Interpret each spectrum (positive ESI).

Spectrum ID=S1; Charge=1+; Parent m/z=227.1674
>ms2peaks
71.0488 223 C4H7O+; 91.0542 184 C7H7+; 97.0642 189 C6H9O+; 99.0440 140 C5H7O2+; 105.0694 175 C8H9+; 107.0858 236 C8H11+; 109.1011 1000 C8H13+; 121.1014 189
123.0805 599 C8H11O+; 123.1161 167 C9H15+; 127.1121 177 C8H15O+; 133.1010 265; 149.1320 219 C11H17+ loss of C2H6O3; 151.1114 819 C10H15O+ loss of C3H8O2; 152.1142 126; 169.1210 177 C10H17O2+ loss of C3H6O
173.1333 155 C13H17+ loss of 3 H2O; 209.1526 223 C13H21O2+ loss of H2O
Assignment: C13H23O3+; most likely C13H22O3 as [M+H]+. No structure assigned. Elutes at 2.7 min.

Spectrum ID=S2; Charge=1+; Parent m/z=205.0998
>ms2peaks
65.0387 53 C5H5+; 71.0488 60 C4H7O+; 77.0394 55 C6H5+; 91.0550 306 C7H7+; 93.0679 44; 103.0541 309 C8H7+; 105.0451 75 C6H5N2+; 105.0695 112 C8H9+
114.0413 180; 120.0807 1000 C8H10N+ loss of C3H3NO2; 121.0844 106; 130.0653 94 C9H8N+ loss of C2H5NO2; 131.0490 139 C9H7O+ loss of C2H6N2O; 132.0522 49; 132.0801 174 C9H10N+ loss of C2H3NO2; 148.0787 84
160.0783 146; 177.1053 92
Assignment: C11H13N2O2+; most likely C11H12N2O2 as [M+H]+. No structure assigned. Elutes at 1.5 min.
Structure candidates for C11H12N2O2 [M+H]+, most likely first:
O=C1CNC(=O)C(Cc2ccccc2)N1, p=30%
2-(aminomethyl)-4-benzyl-4H-1,3-oxazol-5-one, NCC1=NC(Cc2ccccc2)C(=O)O1, p=7%
NC1=NC(Cc2ccccc2)C(=O)OC1 (in silico), p=4%
other, p=59%

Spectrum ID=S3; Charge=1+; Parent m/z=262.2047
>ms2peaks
71.0497 180 C4H7O+; 99.0440 161 C5H7O2+; 105.0690 105 C8H9+; 109.1019 449 C8H13+; 119.0865 113; 123.0801 561 C8H11O+; 127.0754 141 C7H11O2+; 127.1111 796 C8H15O+
133.1017 125; 149.1309 105; 151.1106 463 C10H15O+; 167.1445 118; 169.1221 189 C10H17O2+ loss of C3H11NO2; 173.1317 159 C13H17+ loss of H11NO4; 191.1433 283 C13H19O+ loss of H9NO3; 209.1529 1000 C13H21O2+ loss of 2 H2O + NH3
210.1568 139; 227.1632 419 C13H23O3+ loss of H2O + NH3
Assignment: C13H28NO4+; most likely C13H24O4 as [M+NH4]+. No structure assigned. Elutes at 2.8 min.
Structure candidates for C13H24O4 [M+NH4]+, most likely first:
CC(=O)CCC(O)C1(C)CCC(C(C)(C)O)O1, p=11%
other, p=89%

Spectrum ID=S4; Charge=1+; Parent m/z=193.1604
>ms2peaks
77.0373 145 C6H5+; 79.0545 103 C6H7+; 91.0544 456 C7H7+; 93.0701 324 C7H9+; 94.0736 118; 95.0840 119; 105.0449 257; 105.0687 170 C8H9+ loss of C5H12O
107.0480 135 C7H7O+ loss of C6H14; 107.0851 441 C8H11+ loss of C5H10O; 119.0489 102; 119.0863 115 C9H11+ loss of C4H10O; 133.1000 380; 135.0431 412; 135.1161 1000 C10H15+ loss of C3H6O; 136.1178 116
147.1140 183; 175.1487 167 C13H19+ loss of H2O
Assignment: Composition C13H21O+; not identified further. Elutes at 5.7 min.

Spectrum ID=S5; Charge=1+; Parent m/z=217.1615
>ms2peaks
91.0540 339 C7H7+; 105.0695 519 C8H9+; 107.0851 190 C8H11+; 115.0538 278 C9H7+; 117.0694 259 C9H9+; 119.0855 319 C9H11+ loss of C6H10O; 128.0616 414 C10H8+•; 129.0689 360 C10H9+ loss of C5H12O
131.0857 237 C10H11+ loss of C5H10O; 141.0691 219; 142.0765 233 C11H10+•; 143.0849 505 C11H11+ loss of C4H10O; 145.1011 299 C11H13+ loss of C4H8O; 157.1001 473 C12H13+ loss of C3H8O; 173.1321 1000 C13H17+ loss of C2H4O; 174.1345 203
199.1476 175 C15H19+ loss of H2O; 217.1585 200 C15H21O+ precursor
Assignment: Composition C15H21O+; not identified further. Elutes at 5.3 min.

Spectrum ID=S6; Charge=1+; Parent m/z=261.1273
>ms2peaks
70.0652 345 C4H8N+; 91.0542 239 C7H7+; 98.0601 208 C5H8NO+; 105.0449 61 C6H5N2+; 107.0492 1000 C7H7O+; 108.0523 62; 113.0710 65 C5H9N2O+; 119.0490 83 C8H7O+
136.0757 770 C8H10NO+; 137.0784 113; 147.0428 55 C9H7O2+; 153.0667 66; 154.0735 162 C7H10N2O2+•; 155.0816 257 C7H11N2O2+; 156.0837 32; 188.1082 37
233.1288 62 C13H17N2O2+ loss of CO; 261.1242 433 C14H17N2O3+ precursor
Assignment: Composition C14H17N2O3+; not identified further. Class: Carboxylic acids and derivatives. Possibly formed in the source. Elutes at 1.4 min.

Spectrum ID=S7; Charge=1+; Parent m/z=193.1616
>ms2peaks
79.0539 68 C6H7+; 81.0696 58 C6H9+; 91.0541 229 C7H7+; 93.0696 176 C7H9+; 95.0498 63 C6H7O+ loss of C7H14; 95.0856 72 C7H11+ loss of C6H10O; 105.0448 147; 105.0694 197 C8H9+ loss of C5H12O
107.0855 384 C8H11+ loss of C5H10O; 108.0895 53; 119.0861 142 C9H11+ loss of C4H10O; 133.1012 187; 135.1168 1000 C10H15+ loss of C3H6O; 136.1196 129; 137.0963 47 C9H13O+ loss of C4H8; 175.1486 113 C13H19+ loss of H2O
176.1510 46; 193.1579 58 C13H21O+ precursor
Assignment: Composition C13H21O+; not identified further. Elutes at 1.9 min.

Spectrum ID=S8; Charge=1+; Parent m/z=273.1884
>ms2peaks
79.0539 370 C6H7+; 91.0540 938 C7H7+; 105.0693 712 C8H9+; 115.0537 385 C9H7+; 117.0695 525 C9H9+; 119.0852 432 C9H11+; 128.0619 627 C10H8+•; 129.0693 542 C10H9+
131.0850 773 C10H11+; 133.1006 398; 143.0850 347 C11H11+; 145.1004 617 C11H13+; 157.1017 358 C12H13+; 171.1163 698 C13H15+; 185.1310 330 C14H17+ loss of C4H8O2; 213.1632 515 C16H21+ loss of C2H4O2
227.1796 1000 C17H23+ loss of CH2O2; 255.1723 673 C18H23O+ loss of H2O
Assignment: Composition C18H25O2+; not identified further. Elutes at 5.8 min.

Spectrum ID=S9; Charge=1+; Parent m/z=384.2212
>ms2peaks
120.0443 38 C7H6NO+; 135.1160 36 C10H15+; 148.0394 48 C8H6NO2+; 176.0336 801 C9H6NO3+; 177.0373 71; 178.0493 90 C9H8NO3+; 191.1793 57 C14H23+; 204.0662 28
230.0809 30; 366.2035 32 C23H28NO3+ loss of H2O; 384.2172 1000 C23H30NO4+ precursor
Assignment: C23H30NO4+; most likely C23H29NO4 as [M+H]+. No structure assigned. Elutes at 5.7 min.
Structure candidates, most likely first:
CC1CCC2C(C)(C)C(O)CCC2(C)C12Cc1c(O)cc3c(c1O2)C=NC3=O as [M+H]+ (in silico), p=9%
Chartarlactam J, CC1CCC2C(C)(C)C(O)C(O)CC2(C)C12Cc1c(O)cc3c(c1O2)CN=C3O as [M+H-H2O]+, p=7%
other, p=84%

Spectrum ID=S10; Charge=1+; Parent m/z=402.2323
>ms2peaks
119.0851 75 C9H11+; 133.1007 76; 135.1164 76 C10H15+; 177.0178 142 C9H5O4+; 178.0497 311 C9H8NO3+; 189.1633 71 C14H21+; 192.0650 178 C10H10NO3+; 193.0723 259 C10H11NO3+•
216.0652 159 C12H10NO3+; 218.0813 68 C12H12NO3+; 229.0491 98 C13H9O4+; 244.0964 98 C14H14NO3+; 383.1848 84; 384.2167 594 C23H30NO4+ loss of H2O; 385.2029 290; 386.2049 79
400.2473 521; 402.2271 1000 C23H32NO5+ precursor
Assignment: C23H32NO5+; most likely C23H31NO5 as [M+H]+. No structure assigned. Elutes at 4.8 min.

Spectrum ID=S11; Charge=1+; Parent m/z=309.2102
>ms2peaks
67.0540 358 C5H7+; 79.0542 424 C6H7+; 81.0693 561 C6H9+; 91.0540 865 C7H7+; 93.0700 392 C7H9+; 95.0851 397 C7H11+; 105.0692 840 C8H9+; 117.0697 516 C9H9+
119.0852 450 C9H11+; 128.0617 397 C10H8+•; 129.0696 672 C10H9+; 131.0853 1000 C10H11+; 141.0694 387 C11H9+; 143.0852 421 C11H11+; 145.1001 436 C11H13+; 157.1004 462 C12H13+
171.1161 337; 185.1315 400
Assignment: Best ion formula, uncertain: C18H29O4+. Elutes at 5.7 min.

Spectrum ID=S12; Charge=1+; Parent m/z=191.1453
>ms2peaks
91.0542 841 C7H7+; 93.0693 460 C7H9+ loss of C6H10O; 95.0856 350 C7H11+ loss of C6H8O; 105.0445 296; 105.0695 1000 C8H9+ loss of C5H10O; 107.0852 818 C8H11+ loss of C5H8O; 119.0856 354 C9H11+ loss of C4H8O; 121.1012 358
123.0805 379 C8H11O+ loss of C5H8; 128.0620 427; 131.0848 821 C10H11+ loss of C3H8O; 133.1010 719; 135.0796 248 C9H11O+ loss of C4H8; 135.1165 252 C10H15+ loss of C3H4O; 145.1006 283 C11H13+ loss of C2H6O; 149.0950 293 C10H13O+ loss of C3H6
173.1322 864 C13H17+ loss of H2O; 191.1434 381 C13H19O+ precursor
Assignment: Composition C13H19O+; not identified further. Elutes at 5.3 min.

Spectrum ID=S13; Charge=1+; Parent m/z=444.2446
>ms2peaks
121.1006 202; 130.0495 769 C5H8NO3+; 135.1167 382 C10H15+; 176.0336 320 C9H6NO3+; 177.0190 285 C9H5O4+; 189.1629 363 C14H21+; 191.0336 290 C10H7O4+; 191.1787 218 C14H23+
193.0632 292 C14H9O+; 218.0452 544 C11H8NO4+; 220.0584 230; 234.0395 303 C11H8NO5+; 236.0556 517 C11H10NO5+; 402.2269 477 C23H32NO5+ loss of C2H2O; 414.2268 505 C24H32NO5+ loss of CH2O; 426.2261 1000 C25H32NO5+ loss of H2O
427.2310 213; 442.2196 789
Assignment: C25H34NO6+; most likely C25H33NO6 as [M+H]+. No structure assigned. Elutes at 5.4 min.

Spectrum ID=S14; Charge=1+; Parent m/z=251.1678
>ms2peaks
79.0538 361 C6H7+; 81.0696 309 C6H9+; 91.0541 525 C7H7+; 95.0852 193 C7H11+; 97.0645 1000 C6H9O+; 105.0445 214; 105.0698 503 C8H9+; 107.0853 824 C8H11+
109.1011 567 C8H13+; 119.0854 325 C9H11+; 121.1007 258; 125.0595 834 C7H9O2+; 131.0848 195 C10H11+; 143.0700 611 C7H11O3+; 145.1006 309 C11H13+; 187.1480 286 C14H19+ loss of CH2O2 + H2O
215.1424 194 C15H19O+ loss of 2 H2O; 233.1533 278 C15H21O2+ loss of H2O
Assignment: Composition C15H23O3+; not identified further. Elutes at 4.1 min.

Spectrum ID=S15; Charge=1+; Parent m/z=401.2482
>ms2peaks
123.0451 25; 124.0393 27; 175.0493 113 C9H7N2O2+; 176.0331 108 C9H6NO3+; 178.0493 32 C9H8NO3+; 193.0604 773 C9H9N2O3+; 194.0458 47; 194.0640 99
373.2006 48; 401.2426 1000 C23H33N2O4+ precursor
Assignment: C23H33N2O4+; most likely C23H32N2O4 as [M+H]+. No structure assigned. Elutes at 3.8 min.

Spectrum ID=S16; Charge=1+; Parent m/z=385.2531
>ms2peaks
132.0436 31; 149.0705 42 C8H9N2O+; 177.0656 1000 C9H9N2O2+; 178.0702 101; 385.2486 967 C23H33N2O3+ precursor
Assignment: C23H33N2O3+; most likely C23H32N2O3 as [M+H]+. No structure assigned. Class: Isoindoles and derivatives. Elutes at 4.4 min.
Structure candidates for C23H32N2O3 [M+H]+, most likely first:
CC1CCC2C(C)(C)C(O)CCC2(C)C12Cc1c(O)cc3c(c1O2)C(N)=NC3, p=13%
CC1CCC2C(C)(C)C(O)CCC2(C)C12Cc1c(O)cc3c(c1O2)CNC3=N, p=5%
other, p=82%

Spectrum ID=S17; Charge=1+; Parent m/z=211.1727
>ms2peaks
71.0492 130 C4H7O+; 81.0695 132 C6H9+; 91.0540 213 C7H7+; 93.0699 263 C7H9+; 95.0853 358 C7H11+; 97.0643 238 C6H9O+; 99.0441 210 C5H7O2+; 99.0802 196 C6H11O+
105.0695 199 C8H9+; 107.0856 350 C8H11+; 109.1010 132 C8H13+; 113.0957 177 C7H13O+ loss of C6H10O; 119.0854 250; 133.1008 188; 135.1165 1000 C10H15+ loss of C3H8O2; 137.0962 135 C9H13O+ loss of C4H10O
153.1271 331 C10H17O+ loss of C3H6O; 175.1479 295 C13H19+ loss of 2 H2O
Assignment: C13H23O2+; most likely C13H22O2 as [M+H]+. No structure assigned. Elutes at 1.9 min.

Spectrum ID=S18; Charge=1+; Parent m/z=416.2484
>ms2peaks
95.0848 14 C7H11+; 107.0854 23 C8H11+; 119.0851 25 C9H11+; 121.1008 16; 133.1008 18; 135.1165 36 C10H15+; 148.0386 24 C8H6NO2+; 149.0231 28 C8H5O3+
176.0338 284 C9H6NO3+; 177.0402 48; 178.0489 51 C9H8NO3+; 189.1633 36 C14H21+; 190.0492 26 C10H8NO3+; 208.0602 58 C10H10NO4+; 215.0573 27; 230.0805 21 C13H12NO3+
384.2154 53 C23H30NO4+ loss of CH4O; 416.2429 1000 C24H34NO5+ precursor
Assignment: C24H34NO5+; most likely C24H33NO5 as [M+H]+. No structure assigned. Elutes at 5.7 min.
Structure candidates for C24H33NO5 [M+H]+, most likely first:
COC1NC(=O)c2cc(O)c3c(c21)OC1(C3)C(C)CCC2C(C)(C)C(O)CCC21C (in silico), p=13%
COC1NC(=O)c2cc(O)c3c(c21)OC12CCC(O)C(C)(C)C1CCC(C)C2(C)C3, p=5%
other, p=82%

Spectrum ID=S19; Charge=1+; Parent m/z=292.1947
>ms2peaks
79.0538 93 C6H7+; 91.0542 148 C7H7+; 97.0644 168 C6H9O+; 105.0694 129 C8H9+; 107.0851 322 C8H11+; 109.0644 162 C7H9O+; 109.1007 86 C8H13+; 119.0853 80 C9H11+
125.0593 257 C7H9O2+; 143.0702 570 C7H11O3+; 145.1011 96 C11H13+; 185.1317 76 C14H17+; 187.1475 110 C14H19+; 197.1323 91 C15H17+ loss of C2H9NO3; 215.1431 234 C15H19O+ loss of C2H7NO2; 232.1696 93 C15H22NO+ loss of C2H4O2
233.1534 157 C15H21O2+ loss of C2H5NO; 292.1912 1000 C17H26NO3+ precursor
Assignment: Composition C17H26NO3+; not identified further. Elutes at 4.1 min.

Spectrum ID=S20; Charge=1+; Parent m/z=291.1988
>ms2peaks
79.0541 295 C6H7+; 91.0540 1000 C7H7+; 93.0699 352 C7H9+; 95.0848 334 C7H11+; 105.0696 844 C8H9+; 107.0857 305 C8H11+; 109.0639 268 C7H9O+; 117.0691 579 C9H9+
119.0848 573 C9H11+; 128.0626 308 C10H8+•; 129.0693 581 C10H9+; 131.0848 886 C10H11+; 141.0695 267 C11H9+; 145.1010 838 C11H13+; 147.0789 284; 157.1002 278 C12H13+
171.1167 412 C13H15+; 215.1404 308
Assignment: Composition C18H27O3+; not identified further. Elutes at 5.5 min.

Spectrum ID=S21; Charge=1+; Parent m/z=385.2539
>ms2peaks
132.0441 17 C8H6NO+; 135.0549 21 C7H7N2O+; 149.0706 39 C8H9N2O+; 150.0773 12; 163.0499 41 C8H7N2O2+; 177.0658 372 C9H9N2O2+; 178.0501 15; 178.0732 403 C9H10N2O2+•
179.0769 40; 385.2488 1000 C23H33N2O3+ precursor
Assignment: C23H33N2O3+; most likely C23H32N2O3 as [M+H]+. No structure assigned. Elutes at 4.9 min.
Structure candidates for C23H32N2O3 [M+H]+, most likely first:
CC1CCC2C(C)(C)C(O)CCC2(C)C12Cc1c(O)cc3c(c1O2)CNC3=N, p=20%
CC1CCC2C(C)(C)C(O)CCC2(C)C12Cc1c(O)cc3c(c1O2)C(N)=NC3, p=18%
other, p=62%

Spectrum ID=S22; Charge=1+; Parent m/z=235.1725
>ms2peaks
81.0694 491 C6H9+; 91.0542 599 C7H7+; 93.0695 784 C7H9+; 95.0851 546 C7H11+; 97.0644 458 C6H9O+; 105.0442 312; 105.0696 500 C8H9+; 107.0852 429 C8H11+
111.0802 1000 C7H11O+; 119.0850 386 C9H11+; 123.0802 746 C8H11O+; 125.0952 414 C8H13O+; 135.1167 242 C10H15+; 173.1328 317 C13H17+ loss of C2H6O2; 199.1477 303 C15H19+ loss of 2 H2O; 205.1582 286 C14H21O+ loss of CH2O
217.1581 563 C15H21O+ loss of H2O; 235.1692 866 C15H23O2+ precursor
Assignment: Composition C15H23O2+; not identified further. Elutes at 5.3 min.

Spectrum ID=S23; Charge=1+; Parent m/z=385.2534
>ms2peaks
149.0709 48 C8H9N2O+; 177.0655 917 C9H9N2O2+; 178.0700 106; 385.2481 1000 C23H33N2O3+ precursor
Assignment: C23H33N2O3+; most likely C23H32N2O3 as [M+H]+. No structure assigned. Elutes at 4.4 min.
Structure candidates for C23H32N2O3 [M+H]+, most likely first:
CC1CCC2C(C)(C)C(O)CCC2(C)C12Cc1c(O)cc3c(c1O2)C(N)=NC3, p=13%
CC1CCC2C(C)(C)C(O)CCC2(C)C12Cc1c(O)cc3c(c1O2)CNC3=N, p=5%
other, p=82%

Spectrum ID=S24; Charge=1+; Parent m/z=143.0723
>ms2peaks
65.0000 37; 68.9968 1000 C3HO2+ loss of C4H10O; 69.0323 54 C4H5O+ loss of C3H6O2; 69.0685 112; 70.0000 71; 77.0387 148 C6H5+ loss of CH6O3; 79.0541 358 C6H7+ loss of CH2O2 + H2O; 80.0562 64
81.0325 51 C5H5O+ loss of C2H6O2; 81.0689 53 C6H9+ loss of CH2O3; 95.0497 127 C6H7O+ loss of CH4O2; 97.0646 802 C6H9O+ loss of CH2O2; 105.0450 329; 105.0712 75; 106.0502 65; 107.0494 163 C7H7O+ loss of 2 H2O
125.0584 180 C7H9O2+ loss of H2O; 128.0628 64
Assignment: Composition C7H11O3+; not identified further. Elutes at 4.1 min.

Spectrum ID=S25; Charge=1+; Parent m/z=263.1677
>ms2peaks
71.0855 331 C5H11+; 73.0277 310 C3H5O2+; 81.0333 302 C5H5O+; 91.0536 390 C7H7+; 94.0650 320; 95.0480 499 C6H7O+; 99.0792 307 C6H11O+; 105.0694 551 C8H9+
107.0489 1000 C7H7O+; 125.0598 553 C7H9O2+; 133.0648 310 C9H9O+; 147.0797 347 C10H11O+; 151.0738 415; 151.1113 426 C10H15O+; 175.0751 408 C11H11O2+ loss of C5H12O; 217.1221 721 C14H17O2+ loss of C2H6O
232.1342 647; 245.1546 675 C16H21O2+ loss of H2O
Assignment: Composition C16H23O3+; not identified further. Elutes at 4.0 min.

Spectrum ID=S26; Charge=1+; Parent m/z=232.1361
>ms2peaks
55.0545 155 C4H7+; 69.0688 142 C5H9+; 77.0382 127 C6H5+; 91.0541 127 C7H7+; 92.0498 159 C6H6N+; 93.0691 158 C7H9+; 94.0645 842 C6H8N+; 95.0488 161 C6H7O+
95.0845 100 C7H11+; 104.0496 171 C7H6N+; 105.0448 568; 107.0868 98; 111.0806 99 C7H11O+; 120.0444 838 C7H6NO+; 130.0644 125 C9H8N+; 139.0755 159 C8H11O2+ loss of C6H7N
204.1368 241 C13H18NO+ loss of CO; 232.1330 1000 C14H18NO2+ precursor
Assignment: Composition C14H18NO2+; not identified further. Elutes at 3.6 min.
Structure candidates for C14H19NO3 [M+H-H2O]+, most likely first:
8-anilino-8-oxooctanoic acid, O=C(O)CCCCCCC(=O)Nc1ccccc1, p=30%
other, p=70%

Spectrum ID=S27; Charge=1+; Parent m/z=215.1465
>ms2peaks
55.0529 327; 69.0705 597 C5H9+; 81.0689 356 C6H9+; 91.0537 631 C7H7+; 95.0854 562 C7H11+; 105.0698 1000 C8H9+; 107.0844 687 C8H11+; 109.1011 481 C8H13+
121.1002 566; 125.0953 410 C8H13O+ loss of C7H6; 128.0614 410 C10H8+•; 129.0699 497 C10H9+ loss of C5H10O; 137.1314 316; 141.0703 349 C11H9+ loss of C4H10O; 143.0848 385 C11H11+ loss of C4H8O; 145.1010 325 C11H13+ loss of C4H6O
177.1633 354; 215.1428 400 C15H19O+ precursor
Assignment: Composition C15H19O+; not identified further. Elutes at 4.3 min.

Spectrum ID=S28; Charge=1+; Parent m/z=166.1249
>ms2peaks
79.0542 36; 91.0415 34; 91.0541 44 C7H7+ loss of C3H9NO; 92.0484 62 C6H6N+ loss of C4H10O; 93.0574 182 C6H7N+•; 104.0492 36; 105.0448 101; 106.0654 191 C7H8N+ loss of C3H8O
107.0719 48; 118.0648 203 C8H8N+ loss of C2H8O; 119.0731 465 C8H9N+•; 120.0782 81; 135.1044 35; 148.1120 1000 C10H14N+ loss of H2O; 149.1155 197; 166.1222 372 C10H16NO+ precursor
Assignment: Composition C10H16NO+; not identified further. Elutes at 1.1 min.

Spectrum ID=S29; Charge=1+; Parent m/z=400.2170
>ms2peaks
93.0696 69 C7H9+; 95.0850 91 C7H11+; 107.0852 152 C8H11+; 109.1006 77 C8H13+; 119.0850 77 C9H11+; 121.1008 165; 135.1164 180 C10H15+; 163.1478 101 C12H19+
174.0181 69; 175.1475 112 C13H19+; 189.1624 97 C14H21+; 190.1706 129 C14H22+•; 191.1779 72 C14H23+; 192.0289 1000 C9H6NO4+; 193.0319 97; 220.0596 97 C11H10NO4+
382.2003 649 C23H28NO4+ loss of H2O; 383.2030 156
Assignment: C23H30NO5+; most likely C23H29NO5 as [M+H]+. No structure assigned. Elutes at 5.3 min.
Structure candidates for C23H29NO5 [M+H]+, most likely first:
Chartarlactam A, CC1CCC2C(C)(C)C(O)CCC2(C)C12Cc1c(O)cc3c(c1O2)C(=O)NC3=O, p=20%
Spirodihydrobenzofuranlactam V, CC1CCC2C(C)(C)C(O)CCC2(C)C12Cc1c(cc3c(c1O)C(=O)N=C3O)O2, p=6%
other, p=74%

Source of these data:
Organism: Stachybotrys
Mass spectrometer: Xevo G2 Q-Tof
Treatment: SAHA (HDAC inhibitor)
Data set: Stachybotrys at
